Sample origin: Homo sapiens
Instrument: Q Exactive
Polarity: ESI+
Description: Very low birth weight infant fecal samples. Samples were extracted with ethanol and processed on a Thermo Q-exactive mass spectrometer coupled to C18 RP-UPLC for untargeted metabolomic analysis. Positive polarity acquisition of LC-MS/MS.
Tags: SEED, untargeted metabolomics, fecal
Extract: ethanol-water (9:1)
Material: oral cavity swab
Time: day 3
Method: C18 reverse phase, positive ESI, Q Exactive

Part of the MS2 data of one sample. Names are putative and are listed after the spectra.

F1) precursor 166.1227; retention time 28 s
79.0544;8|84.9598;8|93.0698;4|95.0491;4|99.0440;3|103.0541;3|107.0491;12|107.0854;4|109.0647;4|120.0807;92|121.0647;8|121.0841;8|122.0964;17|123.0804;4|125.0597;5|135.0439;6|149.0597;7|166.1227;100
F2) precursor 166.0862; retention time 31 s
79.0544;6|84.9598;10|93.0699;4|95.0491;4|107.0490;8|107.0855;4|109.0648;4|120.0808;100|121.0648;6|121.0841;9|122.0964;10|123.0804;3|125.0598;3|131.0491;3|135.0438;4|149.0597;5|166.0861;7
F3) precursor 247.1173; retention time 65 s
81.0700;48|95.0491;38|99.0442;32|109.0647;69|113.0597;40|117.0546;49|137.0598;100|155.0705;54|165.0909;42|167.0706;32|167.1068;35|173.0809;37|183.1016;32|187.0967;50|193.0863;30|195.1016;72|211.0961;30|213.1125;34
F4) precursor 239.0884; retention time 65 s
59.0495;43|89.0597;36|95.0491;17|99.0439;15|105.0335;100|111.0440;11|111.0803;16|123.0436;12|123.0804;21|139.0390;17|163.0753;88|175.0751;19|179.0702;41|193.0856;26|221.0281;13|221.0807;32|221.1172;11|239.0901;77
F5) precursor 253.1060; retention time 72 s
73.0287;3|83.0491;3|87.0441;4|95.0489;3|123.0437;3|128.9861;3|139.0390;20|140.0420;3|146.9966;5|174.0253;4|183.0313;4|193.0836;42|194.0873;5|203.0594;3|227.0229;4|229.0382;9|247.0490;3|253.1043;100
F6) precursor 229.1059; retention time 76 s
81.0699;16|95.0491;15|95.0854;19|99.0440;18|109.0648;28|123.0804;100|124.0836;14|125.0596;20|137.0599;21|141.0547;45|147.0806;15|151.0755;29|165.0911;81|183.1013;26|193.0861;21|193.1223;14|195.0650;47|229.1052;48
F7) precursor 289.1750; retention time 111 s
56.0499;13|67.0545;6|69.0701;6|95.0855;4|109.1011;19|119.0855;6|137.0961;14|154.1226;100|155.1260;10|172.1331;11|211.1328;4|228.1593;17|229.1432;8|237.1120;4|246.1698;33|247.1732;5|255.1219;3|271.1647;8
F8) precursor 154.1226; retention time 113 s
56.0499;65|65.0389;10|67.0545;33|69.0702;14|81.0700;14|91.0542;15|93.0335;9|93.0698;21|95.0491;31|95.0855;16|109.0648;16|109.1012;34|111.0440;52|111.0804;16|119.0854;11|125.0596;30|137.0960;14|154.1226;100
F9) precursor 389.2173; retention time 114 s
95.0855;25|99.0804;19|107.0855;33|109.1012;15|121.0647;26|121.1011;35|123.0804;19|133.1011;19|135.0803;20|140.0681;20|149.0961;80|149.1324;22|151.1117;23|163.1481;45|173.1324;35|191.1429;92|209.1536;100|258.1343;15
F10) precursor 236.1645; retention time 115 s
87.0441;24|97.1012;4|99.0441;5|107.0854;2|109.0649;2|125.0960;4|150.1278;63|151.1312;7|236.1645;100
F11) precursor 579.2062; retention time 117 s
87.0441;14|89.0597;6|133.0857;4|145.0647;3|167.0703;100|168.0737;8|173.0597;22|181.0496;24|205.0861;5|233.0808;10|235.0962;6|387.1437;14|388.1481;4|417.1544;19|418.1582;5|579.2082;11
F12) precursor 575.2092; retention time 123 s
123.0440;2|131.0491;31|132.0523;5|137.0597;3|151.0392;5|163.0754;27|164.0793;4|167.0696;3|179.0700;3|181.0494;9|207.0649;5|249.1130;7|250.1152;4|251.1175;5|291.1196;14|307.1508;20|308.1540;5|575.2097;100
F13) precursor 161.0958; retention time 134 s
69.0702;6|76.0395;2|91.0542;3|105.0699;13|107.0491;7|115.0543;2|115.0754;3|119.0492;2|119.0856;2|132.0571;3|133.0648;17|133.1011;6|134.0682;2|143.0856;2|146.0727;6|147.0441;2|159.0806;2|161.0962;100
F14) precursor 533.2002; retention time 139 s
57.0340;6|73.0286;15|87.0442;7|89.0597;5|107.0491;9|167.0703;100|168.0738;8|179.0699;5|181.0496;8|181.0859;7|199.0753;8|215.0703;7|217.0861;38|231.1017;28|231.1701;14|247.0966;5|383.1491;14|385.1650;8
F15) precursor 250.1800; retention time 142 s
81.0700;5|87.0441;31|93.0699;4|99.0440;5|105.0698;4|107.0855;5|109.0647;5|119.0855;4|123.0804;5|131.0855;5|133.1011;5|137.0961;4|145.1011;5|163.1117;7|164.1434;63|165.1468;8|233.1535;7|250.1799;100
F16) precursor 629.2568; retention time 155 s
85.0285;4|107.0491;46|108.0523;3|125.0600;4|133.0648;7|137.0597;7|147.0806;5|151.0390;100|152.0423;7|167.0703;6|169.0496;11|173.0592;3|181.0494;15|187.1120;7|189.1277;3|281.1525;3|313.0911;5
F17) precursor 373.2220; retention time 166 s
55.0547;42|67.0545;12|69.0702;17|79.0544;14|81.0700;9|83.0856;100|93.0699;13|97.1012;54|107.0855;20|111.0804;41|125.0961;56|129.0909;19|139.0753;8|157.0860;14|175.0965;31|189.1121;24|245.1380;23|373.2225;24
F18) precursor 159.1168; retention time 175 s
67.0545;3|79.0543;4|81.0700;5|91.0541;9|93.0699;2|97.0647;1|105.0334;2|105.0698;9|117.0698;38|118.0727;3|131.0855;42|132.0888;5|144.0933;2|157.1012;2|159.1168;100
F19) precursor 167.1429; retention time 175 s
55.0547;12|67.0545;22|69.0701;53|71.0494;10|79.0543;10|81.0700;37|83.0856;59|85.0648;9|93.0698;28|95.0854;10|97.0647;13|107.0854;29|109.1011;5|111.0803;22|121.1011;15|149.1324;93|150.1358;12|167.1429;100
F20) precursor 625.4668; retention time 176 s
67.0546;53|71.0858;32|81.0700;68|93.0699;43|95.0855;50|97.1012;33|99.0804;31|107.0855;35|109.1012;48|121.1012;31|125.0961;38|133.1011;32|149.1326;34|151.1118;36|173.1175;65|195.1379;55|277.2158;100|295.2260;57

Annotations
F1 (166.1227): Composition C10H16NO+; not identified further.
Peak assignments: 166.1227 = C10H16NO+ (precursor) | 122.0964 = C8H12N+ | 121.0647 = C8H9O+ | 120.0807 = C8H10N+ | 109.0647 = C7H9O+ | 107.0854 = C8H11+ | 107.0491 = C7H7O+ | 95.0491 = C6H7O+ | 93.0698 = C7H9+ | 79.0544 = C6H7+
F2 (166.0862): C9H11NO2, [M+H]+: Phenylalanine or an isomer (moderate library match). NC(Cc1ccccc1)C(=O)O. Compound class: Carboxylic acids and derivatives.
Peak assignments: 166.0861 = C9H12NO2+ (precursor) | 149.0597 = C9H9O2+ | 131.0491 = C9H7O+ | 120.0808 = C8H10N+ | 107.0490 = C7H7O+ | 95.0491 = C6H7O+ | 93.0699 = C7H9+ | 79.0544 = C6H7+
F3 (247.1173): Composition C11H19O6+; not identified further.
Peak assignments: 211.0961 = C11H15O4+ | 193.0863 = C11H13O3+ | 187.0967 = C9H15O4+ | 183.1016 = C10H15O3+ | 173.0809 = C8H13O4+ | 167.1068 = C10H15O2+ | 167.0706 = C9H11O3+ | 165.0909 = C10H13O2+ | 155.0705 = C8H11O3+ | 137.0598 = C8H9O2+ | 117.0546 = C5H9O3+ | 113.0597 = C6H9O2+ | 109.0647 = C7H9O+ | 99.0442 = C5H7O2+ | 95.0491 = C6H7O+ | 81.0700 = C6H9+
F4 (239.0884): Composition C10H16NaO5+; not identified further. This ion alone may not settle the call.
Peak assignments: 239.0901 = C10H16NaO5+ (precursor) | 179.0702 = C10H11O3+ | 163.0753 = C10H11O2+ | 139.0390 = C7H7O3+ | 123.0436 = C7H7O2+ | 111.0803 = C7H11O+ | 111.0440 = C6H7O2+ | 105.0335 = C7H5O+ | 99.0439 = C5H7O2+ | 95.0491 = C6H7O+ | 89.0597 = C4H9O2+ | 59.0495 = C3H7O+
F5 (253.1060): C11H18NaO5+; most likely C11H18O5 as [M+Na]+. No structure assigned.
Peak assignments: 253.1043 = C11H18NaO5+ (precursor) | 193.0836 = C9H14NaO3+ | 139.0390 = C7H7O3+ | 123.0437 = C7H7O2+ | 95.0489 = C6H7O+ | 87.0441 = C4H7O2+ | 83.0491 = C5H7O+ | 73.0287 = C3H5O2+
F6 (229.1059): Formula only (level 4): ion C11H17O5+; adduct uncertain.
Peak assignments: 229.1052 = C11H17O5+ (precursor) | 195.0650 = C10H11O4+ | 193.0861 = C11H13O3+ | 183.1013 = C10H15O3+ | 165.0911 = C10H13O2+ | 151.0755 = C9H11O2+ | 147.0806 = C10H11O+ | 141.0547 = C7H9O3+ | 137.0599 = C8H9O2+ | 125.0596 = C7H9O2+ | 109.0648 = C7H9O+ | 99.0440 = C5H7O2+ | 95.0854 = C7H11+ | 95.0491 = C6H7O+ | 81.0699 = C6H9+
F7 (289.1750): C13H25N2O5+; most likely C13H24N2O5 as [M+H]+. No structure assigned.
Peak assignments: 271.1647 = C13H23N2O4+ | 246.1698 = C12H24NO4+ | 229.1432 = C12H21O4+ | 228.1593 = C12H22NO3+ | 211.1328 = C12H19O3+ | 172.1331 = C9H18NO2+ | 154.1226 = C9H16NO+ | 137.0961 = C9H13O+ | 119.0855 = C9H11+ | 109.1011 = C8H13+ | 69.0701 = C5H9+ | 67.0545 = C5H7+ | 56.0499 = C3H6N+
F8 (154.1226): Composition C9H16NO+; not identified further. Possibly an in-source product of F7.
Peak assignments: 154.1226 = C9H16NO+ (precursor) | 137.0960 = C9H13O+ | 119.0854 = C9H11+ | 111.0804 = C7H11O+ | 109.1012 = C8H13+ | 109.0648 = C7H9O+ | 95.0855 = C7H11+ | 95.0491 = C6H7O+ | 93.0698 = C7H9+ | 91.0542 = C7H7+ | 81.0700 = C6H9+ | 69.0702 = C5H9+ | 67.0545 = C5H7+ | 65.0389 = C5H5+ | 56.0499 = C3H6N+
F9 (389.2173): C19H33O8+; most likely C19H32O8 as [M+H]+. No structure assigned. Class: Fatty Acyls.
Peak assignments: 209.1536 = C13H21O2+ | 191.1429 = C13H19O+ | 173.1324 = C13H17+ | 163.1481 = C12H19+ | 151.1117 = C10H15O+ | 149.1324 = C11H17+ | 149.0961 = C10H13O+ | 133.1011 = C10H13+ | 121.0647 = C8H9O+ | 109.1012 = C8H13+ | 107.0855 = C8H11+ | 99.0804 = C6H11O+ | 95.0855 = C7H11+
F10 (236.1645): Composition C14H22NO2+; not identified further.
Peak assignments: 236.1645 = C14H22NO2+ (precursor) | 150.1278 = C10H16N+ | 99.0441 = C5H7O2+ | 97.1012 = C7H13+ | 87.0441 = C4H7O2+
F11 (579.2062): Composition C28H35O13+; not identified further. Class: Lignan glycosides.
Structure candidates for C28H36O14 [M+H-H2O]+, most likely first: COc1cc(C2OCC3(OC4OC(CO)C(O)C(O)C4O)C(c4cc(OC)c(O)c(OC)c4)OCC23)cc(OC)c1O, p=15% | other, p=85%
Peak assignments: 579.2082 = C28H35O13+ (precursor) | 417.1544 = C22H25O8+ | 387.1437 = C21H23O7+ | 235.0962 = C13H15O4+ | 233.0808 = C13H13O4+ | 205.0861 = C12H13O3+ | 181.0496 = C9H9O4+ | 173.0597 = C11H9O2+ | 167.0703 = C9H11O3+ | 89.0597 = C4H9O2+ | 87.0441 = C4H7O2+
F12 (575.2092): C27H36NaO12+; most likely C27H36O12 as [M+Na]+. No structure assigned.
Structure candidates for C27H36O12 [M+Na]+, most likely first: Lyoniside, COc1cc(C2c3c(cc(OC)c(O)c3OC)CC(CO)C2COC2OCC(O)C(O)C2O)cc(OC)c1O, p=10% | other, p=90%
Peak assignments: 575.2097 = C27H36NaO12+ (precursor) | 307.1508 = C15H24NaO5+ | 291.1196 = C14H20NaO5+ | 249.1130 = C14H17O4+ | 207.0649 = C11H11O4+ | 181.0494 = C9H9O4+ | 179.0700 = C10H11O3+ | 167.0696 = C9H11O3+ | 163.0754 = C10H11O2+ | 151.0392 = C8H7O3+ | 137.0597 = C8H9O2+ | 131.0491 = C9H7O+ | 123.0440 = C7H7O2+
F13 (161.0958): Composition C11H13O+; not identified further.
Peak assignments: 161.0962 = C11H13O+ (precursor) | 146.0727 = C10H10O+• | 143.0856 = C11H11+ | 133.1011 = C10H13+ | 133.0648 = C9H9O+ | 132.0571 = C9H8O+• | 119.0856 = C9H11+ | 119.0492 = C8H7O+ | 115.0543 = C9H7+ | 107.0491 = C7H7O+ | 105.0699 = C8H9+ | 91.0542 = C7H7+ | 69.0702 = C5H9+
F14 (533.2002): Composition C27H33O11+; not identified further.
Peak assignments: 385.1650 = C22H25O6+ | 383.1491 = C22H23O6+ | 247.0966 = C14H15O4+ | 231.1017 = C14H15O3+ | 217.0861 = C13H13O3+ | 215.0703 = C13H11O3+ | 199.0753 = C13H11O2+ | 181.0859 = C10H13O3+ | 181.0496 = C9H9O4+ | 179.0699 = C10H11O3+ | 167.0703 = C9H11O3+ | 107.0491 = C7H7O+ | 89.0597 = C4H9O2+ | 87.0442 = C4H7O2+ | 73.0286 = C3H5O2+ | 57.0340 = C3H5O+
F15 (250.1800): Composition C15H24NO2+; not identified further.
Peak assignments: 250.1799 = C15H24NO2+ (precursor) | 233.1535 = C15H21O2+ | 164.1434 = C11H18N+ | 163.1117 = C11H15O+ | 145.1011 = C11H13+ | 137.0961 = C9H13O+ | 133.1011 = C10H13+ | 131.0855 = C10H11+ | 119.0855 = C9H11+ | 109.0647 = C7H9O+ | 107.0855 = C8H11+ | 105.0698 = C8H9+ | 99.0440 = C5H7O2+ | 93.0699 = C7H9+ | 87.0441 = C4H7O2+ | 81.0700 = C6H9+
F16 (629.2568): Composition C33H41O12+; not identified further.
Peak assignments: 313.0911 = C14H17O8+ | 187.1120 = C13H15O+ | 181.0494 = C9H9O4+ | 169.0496 = C8H9O4+ | 167.0703 = C9H11O3+ | 151.0390 = C8H7O3+ | 147.0806 = C10H11O+ | 137.0597 = C8H9O2+ | 133.0648 = C9H9O+ | 125.0600 = C7H9O2+ | 107.0491 = C7H7O+ | 85.0285 = C4H5O2+
F17 (373.2220): Best ion formula, uncertain: C19H33O7+.
Peak assignments: 373.2225 = C19H33O7+ (precursor) | 245.1380 = C12H21O5+ | 189.1121 = C9H17O4+ | 175.0965 = C8H15O4+ | 157.0860 = C8H13O3+ | 139.0753 = C8H11O2+ | 129.0909 = C7H13O2+ | 111.0804 = C7H11O+ | 107.0855 = C8H11+ | 97.1012 = C7H13+ | 93.0699 = C7H9+ | 83.0856 = C6H11+ | 81.0700 = C6H9+ | 79.0544 = C6H7+ | 69.0702 = C5H9+ | 67.0545 = C5H7+ | 55.0547 = C4H7+
F18 (159.1168): Composition C12H15+; not identified further.
Peak assignments: 159.1168 = C12H15+ (precursor) | 131.0855 = C10H11+ | 117.0698 = C9H9+ | 105.0698 = C8H9+ | 93.0699 = C7H9+ | 91.0541 = C7H7+ | 81.0700 = C6H9+ | 79.0543 = C6H7+ | 67.0545 = C5H7+
F19 (167.1429): Composition C11H19O+; not identified further.
Peak assignments: 167.1429 = C11H19O+ (precursor) | 149.1324 = C11H17+ | 111.0803 = C7H11O+ | 109.1011 = C8H13+ | 107.0854 = C8H11+ | 97.0647 = C6H9O+ | 95.0854 = C7H11+ | 93.0698 = C7H9+ | 85.0648 = C5H9O+ | 83.0856 = C6H11+ | 81.0700 = C6H9+ | 79.0543 = C6H7+ | 71.0494 = C4H7O+ | 69.0701 = C5H9+ | 67.0545 = C5H7+ | 55.0547 = C4H7+
F20 (625.4668): Composition C36H65O8+; not identified further.
Peak assignments: 295.2260 = C18H31O3+ | 277.2158 = C18H29O2+ | 195.1379 = C12H19O2+ | 173.1175 = C9H17O3+ | 151.1118 = C10H15O+ | 149.1326 = C11H17+ | 133.1011 = C10H13+ | 109.1012 = C8H13+ | 107.0855 = C8H11+ | 99.0804 = C6H11O+ | 97.1012 = C7H13+ | 95.0855 = C7H11+ | 93.0699 = C7H9+ | 81.0700 = C6H9+ | 71.0858 = C5H11+ | 67.0546 = C5H7+
